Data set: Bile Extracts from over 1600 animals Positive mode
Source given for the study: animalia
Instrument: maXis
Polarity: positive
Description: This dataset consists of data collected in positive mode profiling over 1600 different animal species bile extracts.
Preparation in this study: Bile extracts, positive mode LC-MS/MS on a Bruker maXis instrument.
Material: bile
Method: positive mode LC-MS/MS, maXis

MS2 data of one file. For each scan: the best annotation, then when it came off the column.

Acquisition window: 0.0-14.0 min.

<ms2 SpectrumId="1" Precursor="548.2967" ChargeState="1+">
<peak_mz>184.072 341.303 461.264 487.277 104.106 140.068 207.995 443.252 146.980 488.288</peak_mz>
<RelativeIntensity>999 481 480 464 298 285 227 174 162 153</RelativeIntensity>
<label>"" "C21H41O3+" "" "C23H45NaO7P+" "C5H14NO+" "C5H11NNaO2+" "" "" "C2H5NaO4P+" ""</label>
</ms2>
Ion formula C24H48NNaO9P+; adduct and structure open. Confidence 1.00. RT 6.58 min.

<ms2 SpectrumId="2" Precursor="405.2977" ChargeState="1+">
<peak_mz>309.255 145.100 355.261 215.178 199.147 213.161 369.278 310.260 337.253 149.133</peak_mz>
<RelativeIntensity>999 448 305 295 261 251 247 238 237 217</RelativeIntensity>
<label>"C23H33+" "C11H13+" "C24H35O2+" "C16H23+" "C15H19+" "C16H21+" "C25H37O2+" "" "C24H33O+" "C11H17+"</label>
</ms2>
Level 2: methyl (3alpha)-3-hydroxy-12-oxocholan-24-oate | C25H40O4 | [M+H]+ | COC(=O)CCC(C)C1CCC2C3CCC4CC(O)CCC4(C)C3CC(=O)C12C. RT 6.20 min.

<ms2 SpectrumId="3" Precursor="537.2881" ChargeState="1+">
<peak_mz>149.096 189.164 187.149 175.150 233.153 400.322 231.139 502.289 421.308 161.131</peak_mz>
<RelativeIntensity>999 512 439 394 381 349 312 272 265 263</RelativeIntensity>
<label>"C10H13O+" "C14H21+" "" "C10H23S+" "C15H21O2+" "" "" "" "" ""</label>
</ms2>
Ion formula C27H46NaO7S+; adduct and structure open. Another ion of the same compound would help confirm this. Confidence 0.91. RT 4.74 min.

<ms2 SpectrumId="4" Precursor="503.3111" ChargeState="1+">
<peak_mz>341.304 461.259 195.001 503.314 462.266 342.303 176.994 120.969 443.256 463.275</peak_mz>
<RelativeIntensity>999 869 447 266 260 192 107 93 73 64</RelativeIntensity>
<label>"C21H41O3+" "C21H43NaO7P+" "C3H9NaO6P+" "precursor" "" "" "" "C2H2O4P+" "C21H41NaO6P+" "C21H45NaO7P+"</label>
</ms2>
Likely formula C24H49O7P ([M+Na]+, ion C24H49NaO7P+). Confidence 0.91. RT 8.15 min.
Chance of each structure for C24H49O7P [M+Na]+: CCCCCCCCCCCCCCCCCC(=O)OCC(O)COP(=O)(O)OCCC, p=0.49; none of these, p=0.51

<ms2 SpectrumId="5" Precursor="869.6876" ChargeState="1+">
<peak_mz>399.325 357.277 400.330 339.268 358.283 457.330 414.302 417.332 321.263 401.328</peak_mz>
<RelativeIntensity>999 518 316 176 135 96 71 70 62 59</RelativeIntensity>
<label>"C27H43O2+" "C24H37O2+" "" "C24H35O+" "" "C29H45O4+" "" "C27H45O3+" "C17H37O5+" ""</label>
</ms2>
Ion formula C54H93O8+; adduct and structure open. Likely class: Steroids and steroid derivatives. Confidence 0.92. RT 7.07 min.
Chance of each structure for C27H46O4 [2M+H]+: CC(C)OC(=O)CCC(C)C1CCC2C3C(O)CC4CC(O)CCC4(C)C3CCC12C, p=0.18; CC(C)OC1CC2CC(O)CCC2(C)C2CCC3(C)C(C(C)CCC(=O)O)CCC3C12, p=0.05; CC(C)OC(=O)CCC(C)C1CCC2C3CC(O)C4CC(O)CCC4(C)C3CCC12C (in silico), p=0.03; none of these, p=0.74

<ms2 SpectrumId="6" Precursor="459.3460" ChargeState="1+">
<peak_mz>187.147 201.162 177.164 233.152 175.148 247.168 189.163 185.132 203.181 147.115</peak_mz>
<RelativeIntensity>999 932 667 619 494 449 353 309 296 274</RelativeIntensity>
<label>"C14H19+" "C15H21+" "C13H21+" "C15H21O2+" "C13H19+" "C16H23O2+" "C14H21+" "C14H17+" "C15H23+" "C11H15+"</label>
</ms2>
Likely formula C29H46O4 ([M+H]+, ion C29H47O4+). Likely class: Prenol lipids. Confidence 0.98. RT 6.26 min.

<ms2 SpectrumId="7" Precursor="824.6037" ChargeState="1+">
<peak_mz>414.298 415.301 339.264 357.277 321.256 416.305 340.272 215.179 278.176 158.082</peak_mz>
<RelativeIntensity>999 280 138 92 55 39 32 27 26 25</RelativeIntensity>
<label>"C26H40NO3+" "" "C24H35O+" "C24H37O2+" "C24H33+" "" "" "C16H23+" "C16H24NO3+" ""</label>
</ms2>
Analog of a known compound (CC(CCC(=O)OC(=O)CCC(C)C1CCC2C3C(O)CC4CC(O)CCC4(C)C3CCC12C)C1CCC2C3C(O)CC4CC(O)CCC4(C)C3CCC12C); mass difference +57.0215, +C2H3NO. So [M+H]+ of C50H81NO8. The scaffold is a hypothesis. RT 7.76 min.

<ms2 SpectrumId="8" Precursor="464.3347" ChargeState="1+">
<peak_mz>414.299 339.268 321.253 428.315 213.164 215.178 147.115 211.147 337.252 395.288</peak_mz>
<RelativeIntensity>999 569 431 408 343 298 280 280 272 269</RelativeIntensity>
<label>"C26H40NO3+" "C24H35O+" "C24H33+" "C27H42NO3+" "C16H21+" "C16H23+" "C11H15+" "C16H19+" "C24H33O+" ""</label>
</ms2>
Ion formula C27H46NO5+; adduct and structure open. Confidence 1.00. RT 5.35 min.

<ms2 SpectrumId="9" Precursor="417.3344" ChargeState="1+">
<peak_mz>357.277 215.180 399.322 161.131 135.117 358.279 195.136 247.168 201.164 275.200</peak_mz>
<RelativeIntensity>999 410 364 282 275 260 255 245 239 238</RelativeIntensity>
<label>"C24H37O2+" "C16H23+" "C27H43O2+" "C12H17+" "C10H15+" "" "C12H19O2+" "C16H23O2+" "C15H21+" "C18H27O2+"</label>
</ms2>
Level 3: related to the [M+H-H2O]+ ion of Deoxycholic acid, CC(CCC(=O)O)C1CCC2C3CCC4CC(O)CCC4(C)C3CC(O)C12C, with +C3H6 (+42.0470 Da). Ion formula C27H45O3+. The link is tentative. RT 7.01 min.

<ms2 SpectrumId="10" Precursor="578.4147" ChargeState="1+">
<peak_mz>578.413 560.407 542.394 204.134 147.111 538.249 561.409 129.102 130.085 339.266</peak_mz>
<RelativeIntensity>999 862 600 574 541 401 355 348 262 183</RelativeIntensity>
<label>"precursor" "C32H54N3O5+" "C32H52N3O4+" "C8H18N3O3+" "C6H15N2O2+" "" "" "C6H13N2O+" "C6H12NO2+" ""</label>
</ms2>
Likely formula C32H55N3O6 ([M+H]+, ion C32H56N3O6+). Confidence 0.96. RT 4.52 min.
Chance of each structure for C32H55N3O6 [M+H]+: CC(CCC(=O)NCC(=O)NC(CCCCN)C(=O)O)C1CCC2C3CCC4CC(O)CCC4(C)C3CC(O)C12C, p=0.20; CC(CCC(=O)NCC(=O)NC(CCCCN)C(=O)O)C1CCC2C3CC(O)C4CC(O)CCC4(C)C3CCC12C (in silico), p=0.07; CC(CCC(=O)NCC(=O)NC(CCCCN)C(=O)O)C1CCC2C3C(O)CC4CC(O)CCC4(C)C3CCC12C (in silico), p=0.05; none of these, p=0.68

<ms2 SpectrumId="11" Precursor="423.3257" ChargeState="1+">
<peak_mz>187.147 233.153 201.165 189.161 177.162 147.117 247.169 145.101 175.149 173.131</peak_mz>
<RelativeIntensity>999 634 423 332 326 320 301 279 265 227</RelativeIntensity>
<label>"C14H19+" "C15H21O2+" "C15H21+" "C14H21+" "C13H21+" "C11H15+" "C16H23O2+" "C11H13+" "C13H19+" "C13H17+"</label>
</ms2>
Ion formula C29H43O2+; adduct and structure open. Confidence 0.94. RT 6.15 min.

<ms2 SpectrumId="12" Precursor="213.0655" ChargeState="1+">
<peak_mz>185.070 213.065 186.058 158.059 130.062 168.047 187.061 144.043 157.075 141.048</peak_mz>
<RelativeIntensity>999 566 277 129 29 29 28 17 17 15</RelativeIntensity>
<label>"C11H9N2O+" "precursor" "" "C10H8NO+" "" "" "" "C9H6NO+" "C10H9N2+" ""</label>
</ms2>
[M+H]+, C12H8N2O2, Nc1cc2nc3ccccc3oc-2cc1=O, 2-Amino-3H-phenoxazin-3-one [level 2]. RT 3.95 min.

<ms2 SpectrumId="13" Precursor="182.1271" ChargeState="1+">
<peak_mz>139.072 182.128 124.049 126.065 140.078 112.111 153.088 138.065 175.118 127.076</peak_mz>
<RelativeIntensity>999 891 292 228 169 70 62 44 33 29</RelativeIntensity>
<label>"" "precursor" "C5H6N3O+" "C5H8N3O+" "" "C7H14N+" "" "C6H8N3O+" "" ""</label>
</ms2>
Likely formula C9H15N3O ([M+H]+, ion C9H16N3O+). Confidence 0.95. RT 3.94 min.

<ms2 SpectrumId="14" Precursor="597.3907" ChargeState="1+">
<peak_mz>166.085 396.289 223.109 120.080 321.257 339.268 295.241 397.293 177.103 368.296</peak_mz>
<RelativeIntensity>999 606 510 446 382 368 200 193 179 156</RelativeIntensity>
<label>"C9H12NO2+" "C26H38NO2+" "" "C8H10N+" "C24H33+" "C24H35O+" "C22H31+" "" "C10H13N2O+" "C25H38NO+"</label>
</ms2>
Likely formula C35H52N2O6 ([M+H]+, ion C35H53N2O6+). Confidence 0.98. RT 5.60 min.
Chance of each structure for C35H52N2O6 [M+H]+: CC(CCC(=O)NCC(=O)NC(Cc1ccccc1)C(=O)O)C1CCC2C3CCC4CC(O)CCC4(C)C3CC(O)C12C (in silico), p=0.16; CC(CCC(=O)NCC(=O)NC(Cc1ccccc1)C(=O)O)C1CCC2C3C(O)CC4CC(O)CCC4(C)C3CCC12C (in silico), p=0.04; none of these, p=0.80

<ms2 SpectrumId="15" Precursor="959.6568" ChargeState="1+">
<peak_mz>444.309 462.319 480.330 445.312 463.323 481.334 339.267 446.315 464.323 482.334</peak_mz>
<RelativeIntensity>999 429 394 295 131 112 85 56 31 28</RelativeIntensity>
<label>"C27H42NO4+" "C27H44NO5+" "C27H46NO6+" "" "" "" "C24H35O+" "" "" ""</label>
</ms2>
Ion formula C54H91N2O12+; adduct and structure open. Confidence 0.92. RT 4.92 min.
